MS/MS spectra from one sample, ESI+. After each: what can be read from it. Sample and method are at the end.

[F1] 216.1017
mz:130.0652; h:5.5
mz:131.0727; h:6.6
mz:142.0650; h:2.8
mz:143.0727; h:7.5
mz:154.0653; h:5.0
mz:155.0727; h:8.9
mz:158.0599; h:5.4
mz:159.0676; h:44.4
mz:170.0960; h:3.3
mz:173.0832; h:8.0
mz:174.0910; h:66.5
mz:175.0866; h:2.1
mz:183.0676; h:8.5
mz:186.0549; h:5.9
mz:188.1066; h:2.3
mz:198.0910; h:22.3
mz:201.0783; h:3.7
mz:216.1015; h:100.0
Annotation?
Assigned ions: 198.0910 C13H12NO+, 186.0549 C11H8NO2+, 174.0910 C11H12NO+. Likely formula C13H13NO2 ([M+H]+, ion C13H14NO2+). (p = 0.95). RT = 0.6 min

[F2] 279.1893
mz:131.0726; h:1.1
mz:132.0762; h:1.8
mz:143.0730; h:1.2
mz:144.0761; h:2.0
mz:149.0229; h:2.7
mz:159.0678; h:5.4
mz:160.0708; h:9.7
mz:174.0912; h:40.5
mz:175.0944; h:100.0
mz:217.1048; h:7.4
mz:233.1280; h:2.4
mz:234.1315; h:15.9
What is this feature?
No annotation. RT = 0.6 min

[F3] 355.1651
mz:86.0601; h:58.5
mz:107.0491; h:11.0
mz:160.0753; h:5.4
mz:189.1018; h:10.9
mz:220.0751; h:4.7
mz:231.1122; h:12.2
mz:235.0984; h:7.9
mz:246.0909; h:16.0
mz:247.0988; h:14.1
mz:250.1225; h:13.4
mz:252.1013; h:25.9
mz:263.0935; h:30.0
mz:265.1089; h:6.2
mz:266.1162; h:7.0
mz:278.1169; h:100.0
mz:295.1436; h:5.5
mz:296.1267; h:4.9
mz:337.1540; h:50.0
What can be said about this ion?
Fragment formulas: 337.1540 C20H21N2O3+, 278.1169 C18H16NO2+, 252.1013 C16H14NO2+, 250.1225 C17H16NO+, 246.0909 C17H12NO+, 86.0601 C4H8NO+. Likely formula C20H22N2O4 ([M+H]+, ion C20H23N2O4+). (p = 0.97). RT = 0.6 min

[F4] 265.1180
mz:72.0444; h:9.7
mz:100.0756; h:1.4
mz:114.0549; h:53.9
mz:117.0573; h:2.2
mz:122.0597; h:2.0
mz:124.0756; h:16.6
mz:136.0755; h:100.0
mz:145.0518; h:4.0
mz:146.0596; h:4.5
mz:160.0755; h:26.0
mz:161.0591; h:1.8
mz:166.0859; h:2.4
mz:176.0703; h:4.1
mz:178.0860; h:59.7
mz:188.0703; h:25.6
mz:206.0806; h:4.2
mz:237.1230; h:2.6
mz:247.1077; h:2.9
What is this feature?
Fragment formulas: 178.0860 C10H12NO2+, 136.0755 C8H10NO+. [M+H]+ of N-gamma-Acetyl-N-2-formyl-5-methoxykynurenamine (C13H16N2O4); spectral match. c1c(OC)ccc(NC=O)c1C(=O)CCNC(C)=O. Belongs to Organooxygen compounds. RT = 0.6 min

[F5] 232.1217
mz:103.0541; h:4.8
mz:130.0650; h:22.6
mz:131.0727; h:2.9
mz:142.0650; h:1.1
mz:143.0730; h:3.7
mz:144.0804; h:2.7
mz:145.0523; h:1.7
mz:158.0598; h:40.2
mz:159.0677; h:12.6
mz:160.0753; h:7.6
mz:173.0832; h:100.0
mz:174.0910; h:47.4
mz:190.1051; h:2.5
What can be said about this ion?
No confident match or formula. RT = 0.6 min

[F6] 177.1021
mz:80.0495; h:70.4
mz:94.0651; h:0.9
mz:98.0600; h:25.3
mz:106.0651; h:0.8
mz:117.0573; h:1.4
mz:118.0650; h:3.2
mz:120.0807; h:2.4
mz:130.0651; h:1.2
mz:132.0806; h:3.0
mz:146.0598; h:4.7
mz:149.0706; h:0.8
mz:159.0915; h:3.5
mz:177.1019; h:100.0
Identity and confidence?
Fragment formulas: 146.0598 C9H8NO+, 118.0650 C8H8N+, 98.0600 C5H8NO+, 80.0495 C5H6N+. Putatively cotinine (C10H12N2O, [M+H]+): CN1C(=O)CCC1c1cccnc1. (Organoheterocyclic compounds > Pyridines and derivatives). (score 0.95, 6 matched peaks). RT = 0.7 min

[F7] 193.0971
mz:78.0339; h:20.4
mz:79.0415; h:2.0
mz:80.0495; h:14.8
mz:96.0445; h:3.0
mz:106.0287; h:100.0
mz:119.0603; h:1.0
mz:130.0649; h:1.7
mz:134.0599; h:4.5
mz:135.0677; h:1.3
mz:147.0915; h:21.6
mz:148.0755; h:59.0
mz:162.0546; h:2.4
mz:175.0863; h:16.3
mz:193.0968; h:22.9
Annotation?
Fragment formulas: 175.0863 C10H11N2O+, 148.0755 C9H10NO+, 106.0287 C6H4NO+, 78.0339 C5H4N+. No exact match. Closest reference: a known compound, O=C(O)CCCNC(=O)c1cccnc1 ([M+H]+ 209.0921), shifted by -15.9949 (-O). 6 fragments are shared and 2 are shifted. That gives C10H12N2O2 ([M+H]+). The formula is firmer than the structure. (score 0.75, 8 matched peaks). RT = 0.7 min

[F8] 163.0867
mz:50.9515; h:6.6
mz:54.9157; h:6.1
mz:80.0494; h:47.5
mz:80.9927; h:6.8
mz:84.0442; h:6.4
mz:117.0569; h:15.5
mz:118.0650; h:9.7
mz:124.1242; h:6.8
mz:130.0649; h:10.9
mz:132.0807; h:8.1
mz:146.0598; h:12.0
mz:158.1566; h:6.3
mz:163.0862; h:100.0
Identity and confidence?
Fragment formulas: 146.0598 C9H8NO+, 118.0650 C8H8N+, 84.0442 C4H6NO+, 80.0494 C5H6N+. Composition C9H11N2O+; not identified further. Likely class: Pyridines and derivatives. (p = 0.99). RT = 0.8 min

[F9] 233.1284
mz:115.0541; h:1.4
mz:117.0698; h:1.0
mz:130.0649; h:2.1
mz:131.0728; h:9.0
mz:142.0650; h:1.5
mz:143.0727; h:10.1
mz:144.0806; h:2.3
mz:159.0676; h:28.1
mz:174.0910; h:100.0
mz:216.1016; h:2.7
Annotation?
Assigned ions: 174.0910 C11H12NO+, 144.0806 C10H10N+, 142.0650 C10H8N+, 117.0698 C9H9+. C13H16N2O2, seen as [M+H]+. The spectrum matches Melatonin, COc1ccc2[nH]cc(CCNC(C)=O)c2c1 (MSI level 2). The spectrum does not separate it from Aminoglutethimide (CCC1(c2ccc(N)cc2)CCC(=O)NC1=O). (Organoheterocyclic compounds > Indoles and derivatives). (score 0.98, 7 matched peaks). RT = 0.9 min

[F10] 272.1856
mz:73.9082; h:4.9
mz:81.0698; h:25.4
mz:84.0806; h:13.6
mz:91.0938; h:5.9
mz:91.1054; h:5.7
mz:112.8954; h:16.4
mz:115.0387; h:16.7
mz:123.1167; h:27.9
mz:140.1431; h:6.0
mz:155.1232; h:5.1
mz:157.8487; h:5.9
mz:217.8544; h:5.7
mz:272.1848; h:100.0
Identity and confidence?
Fragments: 123.1167 C9H15+, 115.0387 C5H7O3+, 84.0806 C5H10N+, 81.0698 C6H9+. Likely formula C14H25NO4 ([M+H]+, ion C14H26NO4+). (p = 0.93). RT = 1.1 min.
Possible structures for C14H25NO4 [M+H]+ (probability): COC(=O)CCC(=O)OC1CC(C)(C)NC(C)(C)C1 0.38; CC1(C)CC(OC(=O)CCCC(=O)O)CC(C)(C)N1 0.37; none of these 0.25

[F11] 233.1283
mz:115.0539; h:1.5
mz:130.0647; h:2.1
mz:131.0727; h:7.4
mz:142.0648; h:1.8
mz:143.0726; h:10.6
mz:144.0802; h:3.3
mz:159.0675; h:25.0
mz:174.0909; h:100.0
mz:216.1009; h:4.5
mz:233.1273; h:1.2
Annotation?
Main product ions: 216.1009 C13H14NO2+, 174.0909 C11H12NO+, 144.0802 C10H10N+, 142.0648 C10H8N+. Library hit: Melatonin; C13H16N2O2; [M+H]+; COc1ccc2[nH]cc(CCNC(C)=O)c2c1. Ambiguous: Aminoglutethimide (CCC1(c2ccc(N)cc2)CCC(=O)NC1=O) fits too. Class: Organoheterocyclic compounds / Indoles and derivatives. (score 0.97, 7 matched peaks). RT = 1.4 min

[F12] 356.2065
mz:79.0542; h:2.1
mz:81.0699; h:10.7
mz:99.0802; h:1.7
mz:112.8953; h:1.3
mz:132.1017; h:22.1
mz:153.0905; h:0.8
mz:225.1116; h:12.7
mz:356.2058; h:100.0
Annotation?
Peaks explained: 225.1116 C12H17O4+, 132.1017 C6H14NO2+, 99.0802 C6H11O+, 81.0699 C6H9+, 79.0542 C6H7+. Tentative composition C18H30NO6+. (p = 0.75). RT = 1.4 min

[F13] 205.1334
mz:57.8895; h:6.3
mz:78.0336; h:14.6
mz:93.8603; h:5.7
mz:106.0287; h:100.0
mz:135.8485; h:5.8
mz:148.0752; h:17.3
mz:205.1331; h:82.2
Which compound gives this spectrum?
Fragment formulas: 148.0752 C9H10NO+, 106.0287 C6H4NO+, 78.0336 C5H4N+. Likely formula C12H16N2O ([M+H]+, ion C12H17N2O+). (p = 0.95). RT = 1.6 min

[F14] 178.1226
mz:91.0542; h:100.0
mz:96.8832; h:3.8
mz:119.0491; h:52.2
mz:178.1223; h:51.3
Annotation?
Main product ions: 119.0491 C8H7O+, 91.0542 C7H7+. Composition C11H16NO+; not identified further. (p = 0.99). RT = 1.9 min

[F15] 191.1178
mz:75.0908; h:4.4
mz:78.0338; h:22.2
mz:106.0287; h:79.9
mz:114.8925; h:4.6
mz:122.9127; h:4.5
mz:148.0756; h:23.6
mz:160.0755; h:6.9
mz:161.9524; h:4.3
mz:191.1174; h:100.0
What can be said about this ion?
Peaks explained: 148.0756 C9H10NO+, 106.0287 C6H4NO+, 78.0338 C5H4N+. Likely formula C11H14N2O ([M+H]+, ion C11H15N2O+). (p = 0.94). RT = 2.1 min.
Possible structures for C11H14N2O [M+H]+ (probability): (1-methylpyrrolidin-3-yl)-pyridin-3-ylmethanone, CN1CCC(C(=O)c2cccnc2)C1 0.33; none of these 0.67

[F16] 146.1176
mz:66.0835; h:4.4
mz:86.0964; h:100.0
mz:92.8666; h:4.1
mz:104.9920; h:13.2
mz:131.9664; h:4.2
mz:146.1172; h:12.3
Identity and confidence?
Composition C7H16NO2+; not identified further. Likely class: Carboxylic acids and derivatives. (p = 0.99). RT = 2.5 min

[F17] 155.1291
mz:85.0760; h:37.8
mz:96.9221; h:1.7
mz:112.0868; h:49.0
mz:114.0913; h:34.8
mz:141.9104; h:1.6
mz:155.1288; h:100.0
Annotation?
Assigned ions: 112.0868 C5H10N3+, 85.0760 C4H9N2+. Composition C7H15N4+; not identified further. (p = 0.99). RT = 3.8 min.
Possible structures for C7H14N4 [M+H]+ (probability): 1,3,6,8-tetrazatricyclo[4.3.1.13,8]undecane, C1CN2CN3CN1CN(C2)C3 0.10; 2-methyl-1,3,5,7-tetrazatricyclo[3.3.1.13,7]decane, CC1N2CN3CN(C2)CN1C3 0.09; none of these 0.81

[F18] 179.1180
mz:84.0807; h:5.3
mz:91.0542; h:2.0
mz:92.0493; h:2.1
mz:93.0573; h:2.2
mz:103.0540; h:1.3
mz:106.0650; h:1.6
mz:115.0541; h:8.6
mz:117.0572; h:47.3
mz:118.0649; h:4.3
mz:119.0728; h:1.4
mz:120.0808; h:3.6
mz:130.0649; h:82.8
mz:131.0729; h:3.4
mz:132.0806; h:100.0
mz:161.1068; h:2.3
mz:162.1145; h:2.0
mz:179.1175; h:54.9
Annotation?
Peaks explained: 132.0806 C9H10N+, 130.0649 C9H8N+, 115.0541 C9H7+. Composition C10H15N2O+; not identified further. Likely class: Pyridines and derivatives. (p = 1.00). RT = 4.9 min

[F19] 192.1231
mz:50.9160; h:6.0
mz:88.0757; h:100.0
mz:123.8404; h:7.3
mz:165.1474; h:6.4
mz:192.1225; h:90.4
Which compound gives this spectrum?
Likely formula C8H17NO4 ([M+H]+, ion C8H18NO4+). (p = 0.92). RT = 6.0 min

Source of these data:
Instrument: Thermo Fusion
This injection: material: metabolite standards; run type: standard; method: positive ion mode
Title: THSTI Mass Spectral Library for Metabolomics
Keywords: metabolomics, standards
Accession: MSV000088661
